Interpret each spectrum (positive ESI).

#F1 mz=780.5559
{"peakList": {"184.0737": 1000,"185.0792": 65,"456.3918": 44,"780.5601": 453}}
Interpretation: Lipid: PC 36:5 (C44H78NO8P, [M+H]+). It comes off at 498 s.
Peaks: 780.5601 = precursor | 184.0737 = C5H15NO4P+

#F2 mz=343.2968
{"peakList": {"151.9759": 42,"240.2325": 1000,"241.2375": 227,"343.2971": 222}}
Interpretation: Ion formula C19H39N2O3+; adduct and structure open. Class: Carboxylic acids and derivatives. (p = 0.97). It comes off at 186 s.
Peaks: 343.2971 = precursor | 240.2325 = C15H30NO+

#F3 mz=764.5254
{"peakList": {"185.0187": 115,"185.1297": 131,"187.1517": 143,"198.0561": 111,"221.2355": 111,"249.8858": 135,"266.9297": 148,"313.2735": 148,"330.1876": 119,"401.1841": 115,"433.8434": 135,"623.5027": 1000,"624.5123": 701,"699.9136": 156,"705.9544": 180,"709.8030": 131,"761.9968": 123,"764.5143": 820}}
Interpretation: [M+H]+ of PE 38:6, C43H74NO8P (rule-based lipid annotation). Only the total of carbons and double bonds is known. It comes off at 427 s.
Peaks: 764.5143 = precursor | 624.5123 = C37H71NO4P+ | 623.5027 = C41H67O4+ | 401.1841 = C23H30O4P+ | 313.2735 = C19H37O3+ | 198.0561 = C12H8NO2+

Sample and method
Instrument: maXis
Run type: blank
Study: CalTech murine model autism study
Repository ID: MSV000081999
